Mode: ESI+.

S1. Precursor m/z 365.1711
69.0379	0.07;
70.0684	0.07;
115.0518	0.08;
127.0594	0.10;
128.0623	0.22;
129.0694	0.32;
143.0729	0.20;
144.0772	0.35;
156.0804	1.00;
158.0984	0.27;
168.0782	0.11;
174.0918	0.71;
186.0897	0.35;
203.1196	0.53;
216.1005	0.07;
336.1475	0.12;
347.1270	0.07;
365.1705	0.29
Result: Likely formula C18H24N2O6 ([M+H]+, ion C18H25N2O6+). (p = 0.94). Eluted at 6.2 min.
Assigned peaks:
  128.0623 C10H8+•
  129.0694 C10H9+
  143.0729 C10H9N+•
  156.0804 C11H10N+
  168.0782 C9H12O3+•
  174.0918 C11H12NO+
  203.1196 C12H15N2O+
  336.1475 C17H22NO6+
  365.1705 C18H25N2O6+ (precursor)

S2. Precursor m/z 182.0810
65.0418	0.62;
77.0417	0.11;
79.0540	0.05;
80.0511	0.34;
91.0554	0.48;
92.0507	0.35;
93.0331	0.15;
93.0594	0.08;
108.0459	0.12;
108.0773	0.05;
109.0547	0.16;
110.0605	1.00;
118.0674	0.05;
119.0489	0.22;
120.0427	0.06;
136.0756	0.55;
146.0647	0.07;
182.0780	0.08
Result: Likely formula C9H11NO3 ([M+H]+, ion C9H12NO3+). (p = 0.96). Eluted at 6.5 min.
Assigned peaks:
  79.0540 C6H7+
  91.0554 C7H7+
  92.0507 C6H6N+
  93.0331 C6H5O+
  110.0605 C6H8NO+
  119.0489 C8H7O+
  136.0756 C8H10NO+

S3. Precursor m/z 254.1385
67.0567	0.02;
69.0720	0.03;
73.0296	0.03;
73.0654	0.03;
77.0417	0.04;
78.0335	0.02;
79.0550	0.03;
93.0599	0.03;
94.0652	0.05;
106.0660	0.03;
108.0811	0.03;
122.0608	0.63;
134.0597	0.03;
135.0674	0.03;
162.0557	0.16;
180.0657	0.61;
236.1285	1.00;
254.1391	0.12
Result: Ion formula C13H20NO4+; adduct and structure open. (p = 0.98). Eluted at 6.5 min.
Assigned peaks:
  94.0652 C6H8N+
  122.0608 C7H8NO+
  180.0657 C9H10NO3+
  236.1285 C13H18NO3+
  254.1391 C13H20NO4+ (precursor)

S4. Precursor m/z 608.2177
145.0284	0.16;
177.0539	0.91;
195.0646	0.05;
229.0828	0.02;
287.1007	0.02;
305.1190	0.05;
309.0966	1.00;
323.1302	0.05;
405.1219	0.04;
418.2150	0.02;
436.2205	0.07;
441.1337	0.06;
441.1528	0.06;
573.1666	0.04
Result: Likely formula C25H34O16 ([M+NH4]+, ion C25H38NO16+). Class: Cinnamic acids and derivatives. (p = 0.97). Eluted at 6.3 min.
Assigned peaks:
  145.0284 C9H5O2+
  177.0539 C10H9O3+
  195.0646 C10H11O4+
  305.1190 C20H17O3+
  309.0966 C15H17O7+
  323.1302 C20H19O4+
  436.2205 C19H34NO10+
  441.1528 C24H25O8+
Possible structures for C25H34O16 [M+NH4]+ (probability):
  COc1cc(C=CC(=O)OCC2OC(OC3C(O)COC(OC(CO)C(O)C(O)C=O)C3O)C(O)C2O)ccc1O: 0.05
  COc1cc(C=CC(=O)OCC2OC(OC3C(O)COC(OC4COC(O)C(O)C4O)C3O)C(O)C2O)ccc1O: 0.05
  not listed: 0.90

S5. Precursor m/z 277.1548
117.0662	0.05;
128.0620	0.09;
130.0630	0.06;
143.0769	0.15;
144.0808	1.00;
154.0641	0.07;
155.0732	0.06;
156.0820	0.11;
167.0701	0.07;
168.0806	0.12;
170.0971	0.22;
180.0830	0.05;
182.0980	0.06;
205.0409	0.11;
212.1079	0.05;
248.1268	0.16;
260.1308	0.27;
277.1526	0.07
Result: Likely formula C15H20N2O3 ([M+H]+, ion C15H21N2O3+). (p = 0.98). Eluted at 6.5 min.
Assigned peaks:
  117.0662 C4H9N2O2+
  144.0808 C10H10N+
  156.0820 C11H10N+
  167.0701 C9H11O3+
  168.0806 C12H10N+
  170.0971 C12H12N+
  182.0980 C13H12N+
  212.1079 C14H14NO+
  277.1526 C15H21N2O3+ (precursor)

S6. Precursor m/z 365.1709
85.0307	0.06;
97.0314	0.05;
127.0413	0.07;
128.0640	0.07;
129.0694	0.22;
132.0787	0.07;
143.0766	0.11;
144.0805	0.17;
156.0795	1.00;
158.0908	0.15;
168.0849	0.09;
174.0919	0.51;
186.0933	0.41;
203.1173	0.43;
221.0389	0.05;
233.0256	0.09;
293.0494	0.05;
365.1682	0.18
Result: Likely formula C18H24N2O6 ([M+H]+, ion C18H25N2O6+). (p = 0.96). Eluted at 6.6 min.
Assigned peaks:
  129.0694 C10H9+
  144.0805 C10H10N+
  174.0919 C11H12NO+
  203.1173 C12H15N2O+
  365.1682 C18H25N2O6+ (precursor)

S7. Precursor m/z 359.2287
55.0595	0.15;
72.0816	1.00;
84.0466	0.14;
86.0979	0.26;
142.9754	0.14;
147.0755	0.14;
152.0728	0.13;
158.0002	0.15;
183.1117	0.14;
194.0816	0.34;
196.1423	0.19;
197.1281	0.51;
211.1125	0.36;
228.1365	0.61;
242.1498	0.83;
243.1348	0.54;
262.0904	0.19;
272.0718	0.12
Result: Likely formula C16H30N4O5 ([M+H]+, ion C16H31N4O5+). Class: Carboxylic acids and derivatives. (p = 0.95). Eluted at 6.3 min.
Assigned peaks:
  72.0816 C4H10N+
  194.0816 C10H12NO3+
  197.1281 C10H17N2O2+
  242.1498 C11H20N3O3+
  243.1348 C11H19N2O4+
Possible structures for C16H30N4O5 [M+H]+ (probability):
  Val-Gln-Leu, CC(C)CC(NC(=O)C(CCC(N)=O)NC(=O)C(N)C(C)C)C(=O)O: 0.09
  Val-Gln-Ile, CCC(C)C(NC(=O)C(CCC(N)=O)NC(=O)C(N)C(C)C)C(=O)O: 0.06
  not listed: 0.85

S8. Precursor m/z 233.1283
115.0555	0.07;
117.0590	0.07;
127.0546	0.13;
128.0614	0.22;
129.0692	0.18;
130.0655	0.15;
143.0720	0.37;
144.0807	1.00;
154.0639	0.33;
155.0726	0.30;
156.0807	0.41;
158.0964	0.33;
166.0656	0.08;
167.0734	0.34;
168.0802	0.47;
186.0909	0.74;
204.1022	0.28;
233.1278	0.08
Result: Likely formula C13H16N2O2 ([M+H]+, ion C13H17N2O2+). (p = 1.00). Eluted at 6.5 min.
Assigned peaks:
  115.0555 C9H7+
  127.0546 C10H7+
  128.0614 C10H8+•
  129.0692 C10H9+
  130.0655 C9H8N+
  144.0807 C10H10N+
  155.0726 C11H9N+•
  156.0807 C11H10N+
  158.0964 C11H12N+
  166.0656 C12H8N+
  167.0734 C12H9N+•
  168.0802 C12H10N+
  186.0909 C12H12NO+
  204.1022 C12H14NO2+
  233.1278 C13H17N2O2+ (precursor)

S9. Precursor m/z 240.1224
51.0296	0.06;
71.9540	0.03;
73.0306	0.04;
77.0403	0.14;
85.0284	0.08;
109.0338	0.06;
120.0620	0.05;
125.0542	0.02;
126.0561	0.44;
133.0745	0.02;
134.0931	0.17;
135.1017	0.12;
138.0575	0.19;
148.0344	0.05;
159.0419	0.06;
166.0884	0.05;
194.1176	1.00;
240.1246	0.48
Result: Likely formula C12H17NO4 ([M+H]+, ion C12H18NO4+). Class: Carboxylic acids and derivatives. (p = 0.93). Eluted at 6.6 min.
Assigned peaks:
  85.0284 C4H5O2+
  126.0561 C6H8NO2+
  135.1017 C6H15O3+
  194.1176 C11H16NO2+
  240.1246 C12H18NO4+ (precursor)
Possible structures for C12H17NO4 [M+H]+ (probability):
  Cc1c(O)c(=O)ccn1C(CC(C)C)C(=O)O: 0.14
  Cc1cc(O)cc(=O)n1C(CC(C)C)C(=O)O: 0.10
  CCC(C)C(C(=O)O)n1ccc(=O)c(O)c1C: 0.04
  not listed: 0.72

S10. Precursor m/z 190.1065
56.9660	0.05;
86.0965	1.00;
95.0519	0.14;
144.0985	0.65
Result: Ion formula C8H16NO4+; adduct and structure open. Class: Carboxylic acids and derivatives. (p = 0.96). Eluted at 6.3 min.
Assigned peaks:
  86.0965 C5H12N+

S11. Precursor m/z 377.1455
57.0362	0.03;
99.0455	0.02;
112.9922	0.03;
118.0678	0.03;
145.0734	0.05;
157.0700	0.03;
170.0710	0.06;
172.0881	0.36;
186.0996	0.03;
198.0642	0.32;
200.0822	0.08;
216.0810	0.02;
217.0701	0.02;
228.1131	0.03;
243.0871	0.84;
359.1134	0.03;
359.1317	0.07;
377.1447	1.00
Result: C17H20N4O6, [M+H]+: Riboflavin or an isomer (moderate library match). Cc1cc2nc3c(=O)[nH]c(=O)nc-3n(CC(O)C(O)C(O)CO)c2cc1C. Class: Organoheterocyclic compounds > Pteridines and derivatives. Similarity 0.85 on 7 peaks. Eluted at 6.5 min.
Assigned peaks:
  172.0881 C10H10N3+
  198.0642 C8H10N2O4+•
  200.0822 C11H10N3O+
  377.1447 C17H21N4O6+ (precursor)

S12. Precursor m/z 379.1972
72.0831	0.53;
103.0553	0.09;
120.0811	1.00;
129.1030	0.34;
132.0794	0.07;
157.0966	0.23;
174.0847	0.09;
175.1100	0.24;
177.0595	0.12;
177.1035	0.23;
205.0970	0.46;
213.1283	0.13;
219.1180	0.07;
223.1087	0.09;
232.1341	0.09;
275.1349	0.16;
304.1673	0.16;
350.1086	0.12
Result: Likely formula C18H26N4O5 ([M+H]+, ion C18H27N4O5+). Class: Polypeptides. (p = 0.95). Eluted at 6.3 min.
Assigned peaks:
  103.0553 C8H7+
  120.0811 C8H10N+
  129.1030 C6H13N2O+
  157.0966 C7H13N2O2+
  175.1100 C10H13N3+•
  177.1035 C10H13N2O+
  205.0970 C11H13N2O2+
  213.1283 C15H17O+
  223.1087 C11H15N2O3+
  232.1341 C14H18NO2+
  275.1349 C10H19N4O5+
  304.1673 C16H22N3O3+
Possible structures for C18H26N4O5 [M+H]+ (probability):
  CC(C)C(NC(=O)CNC(=O)C(N)Cc1ccccc1)C(=O)NCC(=O)O (in silico): 0.16
  not listed: 0.84

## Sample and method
Source given for the study: vinegar
Mass spectrometer: Agilent 5977B,  TripleTOF5600
Sample: material: commercial vinegar
Study: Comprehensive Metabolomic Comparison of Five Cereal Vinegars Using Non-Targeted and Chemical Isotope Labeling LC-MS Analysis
Tags: GC-MS, LC-MS
